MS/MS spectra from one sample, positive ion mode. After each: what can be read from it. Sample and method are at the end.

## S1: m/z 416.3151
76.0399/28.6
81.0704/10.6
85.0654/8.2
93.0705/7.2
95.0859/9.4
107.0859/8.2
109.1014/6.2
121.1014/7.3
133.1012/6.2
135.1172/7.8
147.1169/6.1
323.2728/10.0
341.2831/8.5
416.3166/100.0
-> C26H43NO4, seen as [M+H-H2O]+. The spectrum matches Glycolithocholic acid, CC(CCC(=O)NCC(=O)O)C1CCC2C3CCC4CC(O)CCC4(C)C3CCC12C (MSI level 2). Elutes at 9.1 min.
Fragment ions: 76.0399 = C2H6NO2+; 81.0704 = C6H9+; 85.0654 = C5H9O+; 93.0705 = C7H9+; 95.0859 = C7H11+; 107.0859 = C8H11+; 109.1014 = C8H13+; 121.1014 = C9H13+; 133.1012 = C10H13+; 135.1172 = C10H15+; 147.1169 = C11H15+; 416.3166 = C26H42NO3+ precursor

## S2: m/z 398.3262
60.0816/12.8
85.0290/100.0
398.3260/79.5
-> Fragments are those of a acylcarnitine. Mass fits CAR 16:1, C23H43NO4, as [M+H]+. Elutes at 9.1 min.
Fragment ions: 60.0816 = C3H10N+; 85.0290 = C4H5O2+; 398.3260 = C23H44NO4+ precursor

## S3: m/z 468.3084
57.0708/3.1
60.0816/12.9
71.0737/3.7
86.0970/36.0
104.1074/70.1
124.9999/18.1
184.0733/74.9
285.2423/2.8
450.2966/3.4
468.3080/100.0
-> lysophosphatidylcholine; LPC 14:0; C22H46NO7P; [M+H]+. Elutes at 9.2 min.
Fragment ions: 57.0708 = C4H9+; 60.0816 = C3H10N+; 86.0970 = C5H12N+; 104.1074 = C5H14NO+; 124.9999 = C2H6O4P+; 184.0733 = C5H15NO4P+; 468.3080 = C22H47NO7P+ precursor

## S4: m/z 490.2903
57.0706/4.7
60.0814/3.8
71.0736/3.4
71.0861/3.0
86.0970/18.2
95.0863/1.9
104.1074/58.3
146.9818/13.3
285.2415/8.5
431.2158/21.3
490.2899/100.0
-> Lipid LPC 14:0 (C22H46NO7P, [M+Na]+), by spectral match. Belongs to lysophosphatidylcholine. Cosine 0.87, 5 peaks. Elutes at 9.2 min.
Fragment ions: 86.0970 = C5H12N+; 104.1074 = C5H14NO+; 146.9818 = C2H5NaO4P+; 490.2899 = C22H46NNaO7P+ precursor

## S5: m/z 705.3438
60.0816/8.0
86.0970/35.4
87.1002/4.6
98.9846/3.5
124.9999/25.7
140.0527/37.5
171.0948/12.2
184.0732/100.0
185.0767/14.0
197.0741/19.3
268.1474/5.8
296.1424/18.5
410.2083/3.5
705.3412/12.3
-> No confident match or formula. Elutes at 9.2 min.

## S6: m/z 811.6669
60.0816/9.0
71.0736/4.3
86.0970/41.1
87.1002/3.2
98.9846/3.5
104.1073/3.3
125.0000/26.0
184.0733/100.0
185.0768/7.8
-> Lipid: SM 42:3;O2 (C47H91N2O6P, [M+H]+). Sum composition; the individual chains are not resolved. Elutes at 9.2 min.
Fragment ions: 60.0816 = C3H10N+; 86.0970 = C5H12N+; 125.0000 = C2H6O4P+; 184.0733 = C5H15NO4P+

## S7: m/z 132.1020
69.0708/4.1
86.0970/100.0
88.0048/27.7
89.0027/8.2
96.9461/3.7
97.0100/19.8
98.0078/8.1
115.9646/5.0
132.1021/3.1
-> C6H14NO2+; most likely C6H13NO2 as [M+H]+. No structure assigned. Class: Carboxylic acids and derivatives. Elutes at 9.2 min.
Structure candidates for C6H13NO2 [M+H]+, most likely first: Leucine, CC(C)CC(N)C(=O)O (13%); Isoleucine, CCC(C)C(N)C(=O)O (6%); Norleucine, CCCCC(N)C(=O)O (4%); other (77%)
Fragment ions: 69.0708 = C5H9+ (CH5NO2 lost); 86.0970 = C5H12N+ (CH2O2 lost); 132.1021 = C6H14NO2+ precursor

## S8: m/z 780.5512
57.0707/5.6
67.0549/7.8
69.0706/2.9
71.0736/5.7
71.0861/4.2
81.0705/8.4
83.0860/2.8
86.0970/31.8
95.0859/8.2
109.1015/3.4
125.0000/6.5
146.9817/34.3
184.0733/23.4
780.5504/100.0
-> [M+Na]+ of PC 34:2, C42H80NO8P. This ion alone may not settle the call. Elutes at 9.3 min.
Fragment ions: 57.0707 = C4H9+; 67.0549 = C5H7+; 69.0706 = C5H9+; 71.0861 = C5H11+; 81.0705 = C6H9+; 83.0860 = C6H11+; 86.0970 = C5H12N+; 95.0859 = C7H11+; 109.1015 = C8H13+; 146.9817 = C2H5NaO4P+; 780.5504 = C42H80NNaO8P+ precursor

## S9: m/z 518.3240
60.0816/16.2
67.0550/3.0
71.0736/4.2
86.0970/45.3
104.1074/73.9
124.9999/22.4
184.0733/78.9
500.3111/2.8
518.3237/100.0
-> Lipid: LPC 18:3 (C26H48NO7P, [M+H]+). Elutes at 9.3 min.
Fragment ions: 60.0816 = C3H10N+; 86.0970 = C5H12N+; 104.1074 = C5H14NO+; 124.9999 = C2H6O4P+; 184.0733 = C5H15NO4P+; 518.3237 = C26H49NO7P+ precursor

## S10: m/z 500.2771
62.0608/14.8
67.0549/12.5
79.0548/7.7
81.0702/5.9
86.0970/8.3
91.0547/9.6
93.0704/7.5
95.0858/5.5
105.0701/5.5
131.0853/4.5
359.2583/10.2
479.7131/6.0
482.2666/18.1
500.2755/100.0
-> Lipid: LPE 20:5 (C25H42NO7P, [M+H]+). Elutes at 9.3 min.
Fragment ions: 62.0608 = C2H8NO+; 67.0549 = C5H7+; 79.0548 = C6H7+; 81.0702 = C6H9+; 91.0547 = C7H7+; 93.0704 = C7H9+; 95.0858 = C7H11+; 105.0701 = C8H9+; 131.0853 = C10H11+; 359.2583 = C23H35O3+; 482.2666 = C25H41NO6P+ (H2O lost); 500.2755 = C25H43NO7P+ precursor

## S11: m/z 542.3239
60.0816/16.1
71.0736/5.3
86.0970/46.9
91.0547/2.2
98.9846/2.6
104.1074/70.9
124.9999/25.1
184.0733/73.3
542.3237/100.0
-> Level 3: LPC 20:5 | C28H48NO7P | [M+H]+. Double-bond position and branching are not determined. Elutes at 9.3 min.
Fragment ions: 60.0816 = C3H10N+; 86.0970 = C5H12N+; 104.1074 = C5H14NO+; 124.9999 = C2H6O4P+; 184.0733 = C5H15NO4P+; 542.3237 = C28H49NO7P+ precursor

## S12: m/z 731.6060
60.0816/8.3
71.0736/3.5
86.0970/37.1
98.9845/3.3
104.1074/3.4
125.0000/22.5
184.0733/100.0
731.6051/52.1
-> Fragments are those of a sphingomyelin. Mass fits SM 36:1;O2, C41H83N2O6P, as [M+H]+. Sum composition; the individual chains are not resolved. Elutes at 9.4 min.
Fragment ions: 60.0816 = C3H10N+; 86.0970 = C5H12N+; 125.0000 = C2H6O4P+; 184.0733 = C5H15NO4P+; 731.6051 = C41H84N2O6P+ precursor

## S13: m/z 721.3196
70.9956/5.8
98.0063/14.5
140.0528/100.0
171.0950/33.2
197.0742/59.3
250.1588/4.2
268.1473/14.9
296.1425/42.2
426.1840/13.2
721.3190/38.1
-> Ritonavir, C37H48N6O5S2, [M+H]+, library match (level 2). SMILES CC(C)c1nc(CN(C)C(=O)NC(C(=O)NC(Cc2ccccc2)CC(O)C(Cc2ccccc2)NC(=O)OCc2cncs2)C(C)C)cs1. Compound class: Organic acids and derivatives > Carboxylic acids and derivatives. Elutes at 9.4 min.
Fragment ions: 70.9956 = C3H3S+; 98.0063 = C4H4NS+ from *Cc1cncs1; 140.0528 = C7H10NS+ from *Cc1csc(C(C)C)n1; 171.0950 = C8H15N2S+ from *N(C)Cc1csc(C(C)C)n1; 197.0742 = C9H13N2OS+ from *C(=O)N(C)Cc1csc(C(C)C)n1; 250.1588 = C10H24N3O2S+; 721.3190 = C37H49N6O5S2+ precursor

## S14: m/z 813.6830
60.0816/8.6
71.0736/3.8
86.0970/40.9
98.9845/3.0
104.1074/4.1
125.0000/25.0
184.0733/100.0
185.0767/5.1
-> [M+H]+ of SM 42:2;O2, C47H93N2O6P (rule-based lipid annotation). Elutes at 9.5 min.
Fragment ions: 60.0816 = C3H10N+; 86.0970 = C5H12N+; 104.1074 = C5H14NO+; 125.0000 = C2H6O4P+; 184.0733 = C5H15NO4P+

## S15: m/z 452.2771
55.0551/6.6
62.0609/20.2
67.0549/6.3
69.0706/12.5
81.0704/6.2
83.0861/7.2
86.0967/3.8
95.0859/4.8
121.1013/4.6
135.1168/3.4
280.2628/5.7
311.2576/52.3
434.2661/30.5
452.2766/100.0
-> [M+H]+ of LPE 16:1, C21H42NO7P (rule-based lipid annotation). Elutes at 9.5 min.
Fragment ions: 55.0551 = C4H7+; 62.0609 = C2H8NO+; 67.0549 = C5H7+; 69.0706 = C5H9+; 81.0704 = C6H9+; 83.0861 = C6H11+; 95.0859 = C7H11+; 121.1013 = C9H13+; 135.1168 = C10H15+; 452.2766 = C21H43NO7P+ precursor

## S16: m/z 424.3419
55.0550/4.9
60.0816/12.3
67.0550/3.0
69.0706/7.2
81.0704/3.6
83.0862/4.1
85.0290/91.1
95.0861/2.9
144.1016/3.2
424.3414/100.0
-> Ion formula C25H46NO4+; adduct and structure open. Class: Fatty Acyls. Elutes at 9.5 min.
Fragment ions: 55.0550 = C4H7+; 60.0816 = C3H10N+; 69.0706 = C5H9+; 83.0862 = C6H11+; 85.0290 = C4H5O2+; 424.3414 = C25H46NO4+ precursor

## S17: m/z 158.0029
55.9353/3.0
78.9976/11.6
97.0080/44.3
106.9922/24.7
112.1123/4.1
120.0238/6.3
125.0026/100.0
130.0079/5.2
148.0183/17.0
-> No confident match or formula. Elutes at 9.6 min.

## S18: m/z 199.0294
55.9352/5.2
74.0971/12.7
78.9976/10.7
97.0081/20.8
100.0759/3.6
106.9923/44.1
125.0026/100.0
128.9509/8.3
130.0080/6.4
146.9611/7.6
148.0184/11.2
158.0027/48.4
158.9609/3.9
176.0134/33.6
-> No annotation. Elutes at 9.6 min.

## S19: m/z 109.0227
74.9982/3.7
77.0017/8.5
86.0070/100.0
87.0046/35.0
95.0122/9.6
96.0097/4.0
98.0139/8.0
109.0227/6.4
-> Unassigned. Elutes at 9.7 min.

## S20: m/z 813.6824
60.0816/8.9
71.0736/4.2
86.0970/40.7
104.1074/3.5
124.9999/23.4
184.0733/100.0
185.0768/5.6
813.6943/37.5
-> Level 3: SM 42:2;O2 | C47H93N2O6P | [M+H]+. Sum composition; the individual chains are not resolved. Elutes at 9.9 min.
Fragment ions: 60.0816 = C3H10N+; 86.0970 = C5H12N+; 124.9999 = C2H6O4P+; 184.0733 = C5H15NO4P+; 813.6943 = C47H94N2O6P+ precursor

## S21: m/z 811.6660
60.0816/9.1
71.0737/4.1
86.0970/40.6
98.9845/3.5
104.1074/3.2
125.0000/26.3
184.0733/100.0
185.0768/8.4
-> sphingomyelin; SM 42:3;O2; C47H91N2O6P; [M+H]+. Only the total of carbons and double bonds is known. Elutes at 10.0 min.
Fragment ions: 60.0816 = C3H10N+; 86.0970 = C5H12N+; 125.0000 = C2H6O4P+; 184.0733 = C5H15NO4P+

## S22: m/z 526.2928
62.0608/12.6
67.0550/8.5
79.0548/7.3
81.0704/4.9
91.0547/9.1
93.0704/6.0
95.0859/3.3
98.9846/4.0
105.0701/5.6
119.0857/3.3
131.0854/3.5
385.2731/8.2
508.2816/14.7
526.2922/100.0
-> Level 3: LPE 22:6 | C27H44NO7P | [M+H]+. Elutes at 10.0 min.
Fragment ions: 62.0608 = C2H8NO+; 67.0550 = C5H7+; 79.0548 = C6H7+; 81.0704 = C6H9+; 91.0547 = C7H7+; 93.0704 = C7H9+; 95.0859 = C7H11+; 98.9846 = H4O4P+; 105.0701 = C8H9+; 119.0857 = C9H11+; 131.0854 = C10H11+; 526.2922 = C27H45NO7P+ precursor

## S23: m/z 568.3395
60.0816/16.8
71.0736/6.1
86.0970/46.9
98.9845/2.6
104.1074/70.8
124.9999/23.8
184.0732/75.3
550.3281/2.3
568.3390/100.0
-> Lipid: LPC 22:6 (C30H50NO7P, [M+H]+). The chain is known only by its carbons and double bonds. Elutes at 10.1 min.
Fragment ions: 60.0816 = C3H10N+; 86.0970 = C5H12N+; 104.1074 = C5H14NO+; 124.9999 = C2H6O4P+; 184.0732 = C5H15NO4P+; 568.3390 = C30H51NO7P+ precursor

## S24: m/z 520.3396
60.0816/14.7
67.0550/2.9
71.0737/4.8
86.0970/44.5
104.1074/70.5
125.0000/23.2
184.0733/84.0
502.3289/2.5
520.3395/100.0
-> Fragments are those of a lysophosphatidylcholine. Mass fits LPC 18:2, C26H50NO7P, as [M+H]+. Elutes at 10.1 min.
Fragment ions: 60.0816 = C3H10N+; 86.0970 = C5H12N+; 104.1074 = C5H14NO+; 125.0000 = C2H6O4P+; 184.0733 = C5H15NO4P+; 520.3395 = C26H51NO7P+ precursor

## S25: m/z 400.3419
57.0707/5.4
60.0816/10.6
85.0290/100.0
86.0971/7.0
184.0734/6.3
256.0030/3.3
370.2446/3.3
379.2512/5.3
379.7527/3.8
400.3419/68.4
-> Lipid: CAR 16:0 (C23H45NO4, [M+H]+). Elutes at 10.1 min.
Fragment ions: 57.0707 = C4H9+; 60.0816 = C3H10N+; 85.0290 = C4H5O2+; 86.0971 = C5H12N+; 400.3419 = C23H46NO4+ precursor

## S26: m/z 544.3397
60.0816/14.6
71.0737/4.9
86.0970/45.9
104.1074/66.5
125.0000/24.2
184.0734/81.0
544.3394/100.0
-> [M+H]+ of LPC 20:4, C28H50NO7P (rule-based lipid annotation). Elutes at 10.1 min.
Fragment ions: 60.0816 = C3H10N+; 86.0970 = C5H12N+; 104.1074 = C5H14NO+; 125.0000 = C2H6O4P+; 184.0734 = C5H15NO4P+; 544.3394 = C28H51NO7P+ precursor

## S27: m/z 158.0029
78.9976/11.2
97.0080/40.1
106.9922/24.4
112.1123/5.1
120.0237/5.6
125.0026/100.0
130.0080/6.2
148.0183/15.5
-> No confident match or formula. Elutes at 10.3 min.

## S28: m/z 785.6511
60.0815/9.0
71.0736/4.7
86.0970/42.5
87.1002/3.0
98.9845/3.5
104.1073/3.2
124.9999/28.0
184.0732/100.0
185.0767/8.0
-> SM 40:2;O2, C45H89N2O6P, [M+H]+; sphingomyelin by its class-specific fragments. Elutes at 10.4 min.
Fragment ions: 60.0815 = C3H10N+; 86.0970 = C5H12N+; 124.9999 = C2H6O4P+; 184.0732 = C5H15NO4P+

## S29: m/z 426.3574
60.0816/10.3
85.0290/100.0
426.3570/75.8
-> Ion formula C25H48NO4+; adduct and structure open. Class: Fatty Acyls. Elutes at 10.4 min.
Fragment ions: 60.0816 = C3H10N+; 85.0290 = C4H5O2+; 426.3570 = C25H48NO4+ precursor

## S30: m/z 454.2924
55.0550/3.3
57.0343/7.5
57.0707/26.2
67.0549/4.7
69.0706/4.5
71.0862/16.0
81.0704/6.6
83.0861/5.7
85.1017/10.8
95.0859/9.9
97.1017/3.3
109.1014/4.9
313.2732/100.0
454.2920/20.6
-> lysophosphatidylethanolamine; LPE 16:0; C21H44NO7P; [M+H]+. Elutes at 10.4 min.
Fragment ions: 57.0343 = C3H5O+; 57.0707 = C4H9+; 67.0549 = C5H7+; 69.0706 = C5H9+; 71.0862 = C5H11+; 81.0704 = C6H9+; 83.0861 = C6H11+; 85.1017 = C6H13+; 95.0859 = C7H11+; 109.1014 = C8H13+; 454.2920 = C21H45NO7P+ precursor

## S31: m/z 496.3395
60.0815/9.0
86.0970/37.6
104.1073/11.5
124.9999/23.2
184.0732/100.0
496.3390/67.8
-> [M+H]+ of LPC 16:0, C24H50NO7P (rule-based lipid annotation). Elutes at 10.5 min.
Fragment ions: 60.0815 = C3H10N+; 86.0970 = C5H12N+; 104.1073 = C5H14NO+; 124.9999 = C2H6O4P+; 184.0732 = C5H15NO4P+; 496.3390 = C24H51NO7P+ precursor

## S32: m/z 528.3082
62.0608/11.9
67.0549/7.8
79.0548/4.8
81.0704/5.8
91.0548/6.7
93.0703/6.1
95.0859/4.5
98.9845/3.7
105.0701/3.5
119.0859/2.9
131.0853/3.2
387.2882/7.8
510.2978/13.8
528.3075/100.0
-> Fragments are those of a lysophosphatidylethanolamine. Mass fits LPE 22:5, C27H46NO7P, as [M+H]+. Double-bond position and branching are not determined. Elutes at 10.5 min.
Fragment ions: 62.0608 = C2H8NO+; 67.0549 = C5H7+; 79.0548 = C6H7+; 81.0704 = C6H9+; 91.0548 = C7H7+; 93.0703 = C7H9+; 95.0859 = C7H11+; 98.9845 = H4O4P+; 105.0701 = C8H9+; 119.0859 = C9H11+; 131.0853 = C10H11+; 528.3075 = C27H47NO7P+ precursor

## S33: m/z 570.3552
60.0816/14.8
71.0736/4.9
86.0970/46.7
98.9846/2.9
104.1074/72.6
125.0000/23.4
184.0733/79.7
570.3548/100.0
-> Level 3: LPC 22:5 | C30H52NO7P | [M+H]+. Elutes at 10.5 min.
Fragment ions: 60.0816 = C3H10N+; 86.0970 = C5H12N+; 104.1074 = C5H14NO+; 125.0000 = C2H6O4P+; 184.0733 = C5H15NO4P+; 570.3548 = C30H53NO7P+ precursor

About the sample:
Organism or sample type: Homo sapiens
Study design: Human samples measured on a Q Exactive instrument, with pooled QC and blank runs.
Method: Q Exactive
Title: data grenoble-08-06-2020-blabla
Tags: chu
Accession: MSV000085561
